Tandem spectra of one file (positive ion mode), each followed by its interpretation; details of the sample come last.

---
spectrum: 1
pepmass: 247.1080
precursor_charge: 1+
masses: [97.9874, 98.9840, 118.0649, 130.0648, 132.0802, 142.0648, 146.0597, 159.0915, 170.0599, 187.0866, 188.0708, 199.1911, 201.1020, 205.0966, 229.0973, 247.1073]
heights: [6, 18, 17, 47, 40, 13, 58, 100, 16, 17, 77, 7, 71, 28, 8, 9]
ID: Putatively N-Acetyltryptophan (C13H14N2O3, [M+H]+): CC(=O)NC(Cc1c[nH]c2ccccc12)C(=O)O. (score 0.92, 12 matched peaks). Eluted at 265 s.
Peak formulas, by exact mass: 118.0649: C8H8N+; 130.0648: C9H8N+ indolylmethyl (quinolinium); 132.0802: C9H10N+; 142.0648: C10H8N+; 146.0597: C9H8NO+; 159.0915: C10H11N2+ tryptophan immonium; 170.0599: C11H8NO+ (C2H7NO2 lost); 187.0866: C11H11N2O+ (C2H4O2 lost); 188.0708: C11H10NO2+ (C2H5NO lost); 201.1020: C12H13N2O+ (CH2O2 lost); 205.0966: C11H13N2O2+ (C2H2O lost); 229.0973: C13H13N2O2+ (H2O lost); 247.1073: C13H15N2O3+ (precursor)

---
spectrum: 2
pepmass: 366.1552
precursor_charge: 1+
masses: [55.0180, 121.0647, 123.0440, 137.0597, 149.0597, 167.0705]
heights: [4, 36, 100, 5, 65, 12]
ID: Ion C18H24NO7+, likely [M+NH4]+ of C18H20O7; structure open. (p = 0.92). Eluted at 265 s.
Peak formulas, by exact mass: 55.0180: C3H3O+; 121.0647: C8H9O+; 123.0440: C7H7O2+; 137.0597: C8H9O2+; 149.0597: C9H9O2+; 167.0705: C9H11O3+

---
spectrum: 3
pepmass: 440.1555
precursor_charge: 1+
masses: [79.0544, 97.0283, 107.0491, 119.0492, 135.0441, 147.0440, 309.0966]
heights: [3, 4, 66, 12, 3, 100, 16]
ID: Ion formula probably C20H26NO10+. (p = 0.56). Eluted at 267 s.
Peak formulas, by exact mass: 97.0283: C5H5O2+; 107.0491: C7H7O+; 119.0492: C8H7O+; 147.0440: C9H7O2+; 309.0966: C15H17O7+

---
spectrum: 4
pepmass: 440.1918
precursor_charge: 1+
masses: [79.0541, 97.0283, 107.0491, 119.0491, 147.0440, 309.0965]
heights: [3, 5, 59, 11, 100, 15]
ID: Ion formula probably C21H30NO9+. (p = 0.66). Eluted at 267 s.
Peak formulas, by exact mass: 97.0283: C5H5O2+; 107.0491: C7H7O+; 119.0491: C8H7O+; 147.0440: C9H7O2+; 309.0965: C15H17O7+

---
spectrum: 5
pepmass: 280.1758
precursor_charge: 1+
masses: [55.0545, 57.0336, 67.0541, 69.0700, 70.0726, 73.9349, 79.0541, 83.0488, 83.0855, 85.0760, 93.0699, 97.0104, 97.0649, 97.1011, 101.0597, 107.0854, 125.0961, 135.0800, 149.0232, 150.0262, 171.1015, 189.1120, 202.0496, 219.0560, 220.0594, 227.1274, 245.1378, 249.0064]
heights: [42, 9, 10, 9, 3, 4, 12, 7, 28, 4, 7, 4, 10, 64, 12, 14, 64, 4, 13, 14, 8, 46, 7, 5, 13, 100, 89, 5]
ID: Ion C12H26NO6+, likely [M+NH4]+ of C12H22O6; structure open. (p = 0.96). Eluted at 271 s.
Peak formulas, by exact mass: 55.0545: C4H7+; 57.0336: C3H5O+; 67.0541: C5H7+; 69.0700: C5H9+; 79.0541: C6H7+; 83.0488: C5H7O+; 83.0855: C6H11+; 93.0699: C7H9+; 97.0649: C6H9O+; 97.1011: C7H13+; 101.0597: C5H9O2+; 107.0854: C8H11+; 125.0961: C8H13O+; 135.0800: C9H11O+; 171.1015: C9H15O3+; 189.1120: C9H17O4+ (C3H9NO2 lost); 227.1274: C12H19O4+ (2 H2O + NH3 lost); 245.1378: C12H21O5+ (H2O + NH3 lost)

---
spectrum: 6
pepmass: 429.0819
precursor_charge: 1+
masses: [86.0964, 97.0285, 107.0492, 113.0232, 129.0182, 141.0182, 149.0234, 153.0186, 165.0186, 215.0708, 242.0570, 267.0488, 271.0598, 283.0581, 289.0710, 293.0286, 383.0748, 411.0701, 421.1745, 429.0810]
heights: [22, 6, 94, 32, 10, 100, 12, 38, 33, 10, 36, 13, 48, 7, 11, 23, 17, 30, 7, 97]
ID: Precursor ion composition C21H17O10+; no structure assigned. Eluted at 273 s.
Peak formulas, by exact mass: 97.0285: C5H5O2+; 107.0492: C7H7O+; 113.0232: C5H5O3+; 129.0182: C5H5O4+; 141.0182: C6H5O4+; 149.0234: C8H5O3+; 153.0186: C7H5O4+; 165.0186: C8H5O4+; 215.0708: C13H11O3+; 242.0570: C14H10O4+•; 267.0488: C12H11O7+; 271.0598: C15H11O5+; 289.0710: C15H13O6+; 293.0286: C13H9O8+; 383.0748: C20H15O8+ (CH2O2 lost); 411.0701: C21H15O9+ (H2O lost); 429.0810: C21H17O10+ (precursor)

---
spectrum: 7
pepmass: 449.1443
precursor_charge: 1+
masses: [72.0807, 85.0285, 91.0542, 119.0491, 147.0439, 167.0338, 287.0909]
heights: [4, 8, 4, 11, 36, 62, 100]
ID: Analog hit: naringenin-7-O-glucoside | O=C1CC(c2ccc(O)cc2)Oc2cc(OC3OC(CO)C(O)C(O)C3O)cc(O)c21 | [M+H]+ | delta +14.0157 | +CH2. Formula C22H24O10, [M+H]+. Likely change: one more CH2 (methylated form or homolog). Eluted at 273 s.
Peak formulas, by exact mass: 85.0285: C4H5O2+; 91.0542: C7H7+; 119.0491: C8H7O+; 147.0439: C9H7O2+; 167.0338: C8H7O4+; 287.0909: C16H15O5+

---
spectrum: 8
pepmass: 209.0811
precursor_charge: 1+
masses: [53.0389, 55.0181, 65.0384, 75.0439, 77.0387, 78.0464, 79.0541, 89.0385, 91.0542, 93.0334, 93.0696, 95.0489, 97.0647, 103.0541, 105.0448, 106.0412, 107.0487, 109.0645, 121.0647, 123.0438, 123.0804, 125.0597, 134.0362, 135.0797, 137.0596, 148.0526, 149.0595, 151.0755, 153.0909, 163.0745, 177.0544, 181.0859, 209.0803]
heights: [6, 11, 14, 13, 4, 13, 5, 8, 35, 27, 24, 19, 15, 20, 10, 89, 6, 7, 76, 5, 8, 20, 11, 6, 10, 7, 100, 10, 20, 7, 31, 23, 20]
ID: The ion is C11H13O4+. (p = 1.00). Eluted at 274 s.
Peak formulas, by exact mass: 53.0389: C4H5+; 55.0181: C3H3O+; 65.0384: C5H5+; 75.0439: C3H7O2+; 77.0387: C6H5+; 78.0464: C6H6+•; 79.0541: C6H7+; 89.0385: C7H5+; 91.0542: C7H7+; 93.0334: C6H5O+; 93.0696: C7H9+; 95.0489: C6H7O+; 97.0647: C6H9O+; 103.0541: C8H7+; 106.0412: C7H6O+•; 107.0487: C7H7O+; 109.0645: C7H9O+; 121.0647: C8H9O+ (C3H4O3 lost); 123.0438: C7H7O2+ (C4H6O2 lost); 123.0804: C8H11O+ (C3H2O3 lost); 125.0597: C7H9O2+ (C4H4O2 lost); 134.0362: C8H6O2+•; 135.0797: C9H11O+ (C2H2O3 lost); 137.0596: C8H9O2+ (C3H4O2 lost); 149.0595: C9H9O2+ (C2H4O2 lost); 151.0755: C9H11O2+ (C2H2O2 lost); 153.0909: C9H13O2+ (C2O2 lost); 163.0745: C10H11O2+ (CH2O2 lost); 177.0544: C10H9O3+ (CH4O lost); 181.0859: C10H13O3+ (CO lost); 209.0803: C11H13O4+ (precursor)

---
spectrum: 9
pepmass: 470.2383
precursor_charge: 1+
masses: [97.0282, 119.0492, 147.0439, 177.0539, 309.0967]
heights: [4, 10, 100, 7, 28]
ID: Ion C23H36NO9+, likely [M+NH4]+ of C23H32O9; structure open. Likely class: Fatty Acyls. (p = 0.97). Eluted at 276 s.
Peak formulas, by exact mass: 119.0492: C8H7O+; 147.0439: C9H7O2+; 177.0539: C10H9O3+; 309.0967: C15H17O7+

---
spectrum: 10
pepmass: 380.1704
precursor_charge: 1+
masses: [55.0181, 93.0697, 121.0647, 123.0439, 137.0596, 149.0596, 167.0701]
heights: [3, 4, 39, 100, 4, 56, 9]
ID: Ion C19H26NO7+, likely [M+NH4]+ of C19H22O7; structure open. (p = 0.97). Eluted at 276 s.
Peak formulas, by exact mass: 121.0647: C8H9O+; 123.0439: C7H7O2+; 149.0596: C9H9O2+; 167.0701: C9H11O3+

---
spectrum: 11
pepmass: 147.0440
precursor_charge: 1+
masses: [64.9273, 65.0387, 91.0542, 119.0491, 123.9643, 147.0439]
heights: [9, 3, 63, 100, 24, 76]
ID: The ion is C9H7O2+. (p = 1.00). Eluted at 277 s.
Peak formulas, by exact mass: 91.0542: C7H7+ (C2O2 lost); 119.0491: C8H7O+ (CO lost); 147.0439: C9H7O2+ (precursor)

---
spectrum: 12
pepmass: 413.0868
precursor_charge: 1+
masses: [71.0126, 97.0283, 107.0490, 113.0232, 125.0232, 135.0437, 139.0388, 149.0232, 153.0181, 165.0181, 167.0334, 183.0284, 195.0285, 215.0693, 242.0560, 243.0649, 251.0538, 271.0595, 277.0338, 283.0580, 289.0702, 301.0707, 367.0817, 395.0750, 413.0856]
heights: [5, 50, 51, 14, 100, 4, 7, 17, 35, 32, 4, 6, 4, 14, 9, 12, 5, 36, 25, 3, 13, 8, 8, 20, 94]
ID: The ion is C21H17O9+. (p = 0.99). Eluted at 277 s.
Peak formulas, by exact mass: 71.0126: C3H3O2+; 97.0283: C5H5O2+; 107.0490: C7H7O+; 113.0232: C5H5O3+; 125.0232: C6H5O3+; 135.0437: C8H7O2+; 139.0388: C7H7O3+; 149.0232: C8H5O3+; 153.0181: C7H5O4+; 165.0181: C8H5O4+; 183.0284: C8H7O5+; 195.0285: C9H7O5+; 215.0693: C13H11O3+; 243.0649: C14H11O4+; 251.0538: C12H11O6+; 271.0595: C15H11O5+; 277.0338: C13H9O7+; 289.0702: C15H13O6+; 301.0707: C16H13O6+; 367.0817: C20H15O7+ (CH2O2 lost); 395.0750: C21H15O8+ (H2O lost); 413.0856: C21H17O9+ (precursor)

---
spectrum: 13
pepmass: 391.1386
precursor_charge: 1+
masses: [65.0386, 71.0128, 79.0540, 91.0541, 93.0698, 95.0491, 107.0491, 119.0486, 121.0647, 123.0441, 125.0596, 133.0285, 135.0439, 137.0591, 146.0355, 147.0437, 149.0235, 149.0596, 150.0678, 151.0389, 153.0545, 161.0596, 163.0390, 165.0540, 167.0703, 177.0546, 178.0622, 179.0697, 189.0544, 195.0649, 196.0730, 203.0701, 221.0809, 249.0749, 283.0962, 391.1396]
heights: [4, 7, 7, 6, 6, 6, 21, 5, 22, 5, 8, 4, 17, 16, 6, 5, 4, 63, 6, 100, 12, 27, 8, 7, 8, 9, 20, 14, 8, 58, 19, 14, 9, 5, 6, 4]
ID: Ion C20H23O8+, likely [M+H]+ of C20H22O8; structure open. (p = 0.81). Eluted at 281 s.
Peak formulas, by exact mass: 71.0128: C3H3O2+; 79.0540: C6H7+; 91.0541: C7H7+; 93.0698: C7H9+; 95.0491: C6H7O+; 107.0491: C7H7O+; 119.0486: C8H7O+; 121.0647: C8H9O+; 123.0441: C7H7O2+; 125.0596: C7H9O2+; 133.0285: C8H5O2+; 135.0439: C8H7O2+; 137.0591: C8H9O2+; 147.0437: C9H7O2+; 149.0235: C8H5O3+; 149.0596: C9H9O2+; 151.0389: C8H7O3+; 153.0545: C8H9O3+; 161.0596: C10H9O2+; 163.0390: C9H7O3+; 165.0540: C9H9O3+; 167.0703: C9H11O3+; 177.0546: C10H9O3+; 178.0622: C10H10O3+•; 179.0697: C10H11O3+; 189.0544: C11H9O3+; 195.0649: C10H11O4+; 196.0730: C10H12O4+•; 203.0701: C12H11O3+; 221.0809: C12H13O4+; 249.0749: C13H13O5+; 283.0962: C17H15O4+; 391.1396: C20H23O8+ (precursor)

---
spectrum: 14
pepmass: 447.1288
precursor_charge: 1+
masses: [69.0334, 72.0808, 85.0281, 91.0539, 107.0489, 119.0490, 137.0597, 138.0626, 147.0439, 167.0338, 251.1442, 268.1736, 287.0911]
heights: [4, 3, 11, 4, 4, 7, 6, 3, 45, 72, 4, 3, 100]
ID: Ion C22H23O10+, likely [M+H]+ of C22H22O10; structure open. Likely class: Flavonoids. (p = 0.98). Eluted at 282 s.
Peak formulas, by exact mass: 85.0281: C4H5O2+; 119.0490: C8H7O+; 137.0597: C8H9O2+; 147.0439: C9H7O2+; 167.0338: C8H7O4+; 287.0911: C16H15O5+

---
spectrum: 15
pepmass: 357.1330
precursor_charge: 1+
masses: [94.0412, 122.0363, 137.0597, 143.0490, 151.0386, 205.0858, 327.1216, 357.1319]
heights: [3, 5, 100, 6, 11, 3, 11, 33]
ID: The ion is C20H21O6+. (p = 1.00). Eluted at 283 s.
Peak formulas, by exact mass: 137.0597: C8H9O2+; 143.0490: C10H7O+; 151.0386: C8H7O3+; 327.1216: C19H19O5+ (CH2O lost); 357.1319: C20H21O6+ (precursor)
Structure candidates, most likely first: Pluviatilol, COc1cc(C2OCC3C(c4ccc5c(c4)OCO5)OCC23)ccc1O as [M+H]+: 0.30; 6-hydroxypinoresinol, COc1cc(C2OCC3C2COC3(O)c2ccc(O)c(OC)c2)ccc1O as [M+H-H2O]+: 0.22; 4alpha-hydroxypinoresinol, COc1cc(C2OC(O)C3C(c4ccc(O)c(OC)c4)OCC23)ccc1O as [M+H-H2O]+: 0.08; COc1cc(C2OCC3(OC3c3ccc(O)c(OC)c3)C2CO)ccc1O as [M+H-H2O]+: 0.05; other: 0.35

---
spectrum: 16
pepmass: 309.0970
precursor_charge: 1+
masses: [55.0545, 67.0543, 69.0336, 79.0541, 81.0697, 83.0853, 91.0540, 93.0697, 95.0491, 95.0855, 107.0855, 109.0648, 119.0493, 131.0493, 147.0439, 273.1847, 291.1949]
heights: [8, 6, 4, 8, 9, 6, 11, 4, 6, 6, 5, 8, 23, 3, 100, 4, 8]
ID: The ion is C15H17O7+. (p = 1.00). Eluted at 283 s.
Peak formulas, by exact mass: 55.0545: C4H7+; 67.0543: C5H7+; 79.0541: C6H7+; 81.0697: C6H9+; 83.0853: C6H11+; 91.0540: C7H7+; 95.0491: C6H7O+; 95.0855: C7H11+; 107.0855: C8H11+; 109.0648: C7H9O+; 119.0493: C8H7O+; 147.0439: C9H7O2+

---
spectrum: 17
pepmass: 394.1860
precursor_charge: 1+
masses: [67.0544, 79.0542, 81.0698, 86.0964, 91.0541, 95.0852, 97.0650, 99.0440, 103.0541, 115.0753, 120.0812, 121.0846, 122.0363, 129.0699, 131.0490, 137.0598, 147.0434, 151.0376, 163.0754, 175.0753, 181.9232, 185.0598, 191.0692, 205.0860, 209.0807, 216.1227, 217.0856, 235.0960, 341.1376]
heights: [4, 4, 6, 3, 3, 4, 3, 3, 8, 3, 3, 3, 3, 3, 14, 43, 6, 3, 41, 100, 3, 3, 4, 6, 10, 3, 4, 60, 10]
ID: Ion C20H28NO7+, likely [M+NH4]+ of C20H24O7; structure open. (p = 0.97). Eluted at 283 s.
Peak formulas, by exact mass: 79.0542: C6H7+; 81.0698: C6H9+; 103.0541: C8H7+; 131.0490: C9H7O+; 137.0598: C8H9O2+; 147.0434: C9H7O2+; 163.0754: C10H11O2+; 175.0753: C11H11O2+; 205.0860: C12H13O3+; 209.0807: C11H13O4+; 217.0856: C13H13O3+; 235.0960: C13H15O4+; 341.1376: C20H21O5+ (2 H2O + NH3 lost)

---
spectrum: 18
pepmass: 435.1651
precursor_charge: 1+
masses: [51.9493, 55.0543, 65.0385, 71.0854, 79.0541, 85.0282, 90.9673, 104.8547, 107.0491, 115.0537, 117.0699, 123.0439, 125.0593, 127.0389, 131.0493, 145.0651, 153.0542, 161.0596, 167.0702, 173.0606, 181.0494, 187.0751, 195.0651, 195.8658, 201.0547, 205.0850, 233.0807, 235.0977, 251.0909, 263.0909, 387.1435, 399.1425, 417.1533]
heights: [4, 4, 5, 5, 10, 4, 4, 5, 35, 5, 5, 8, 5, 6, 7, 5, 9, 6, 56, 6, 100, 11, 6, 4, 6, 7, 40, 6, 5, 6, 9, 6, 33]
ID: Ion C22H27O9+, likely [M+H]+ of C22H26O9; structure open. Likely class: Furanoid lignans. (p = 0.97). Eluted at 284 s.
Peak formulas, by exact mass: 55.0543: C4H7+; 65.0385: C5H5+; 71.0854: C5H11+; 79.0541: C6H7+; 85.0282: C4H5O2+; 107.0491: C7H7O+; 115.0537: C9H7+; 117.0699: C9H9+; 123.0439: C7H7O2+; 125.0593: C7H9O2+; 127.0389: C6H7O3+; 131.0493: C9H7O+; 145.0651: C10H9O+; 153.0542: C8H9O3+; 161.0596: C10H9O2+; 167.0702: C9H11O3+; 173.0606: C11H9O2+; 181.0494: C9H9O4+; 187.0751: C12H11O2+; 195.0651: C10H11O4+; 201.0547: C12H9O3+; 205.0850: C12H13O3+; 233.0807: C13H13O4+; 251.0909: C13H15O5+; 263.0909: C14H15O5+; 387.1435: C21H23O7+ (CH4O2 lost); 399.1425: C22H23O7+ (2 H2O lost); 417.1533: C22H25O8+ (H2O lost)
Structure candidates for C22H26O9 [M+H]+, most likely first: Ciwujiatone, COc1cc(C(=O)C2COC(c3cc(OC)c(O)c(OC)c3)C2CO)cc(OC)c1O: 0.45; other: 0.55

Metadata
Source: Mus musculus
MS platform: Q Exactive
Study: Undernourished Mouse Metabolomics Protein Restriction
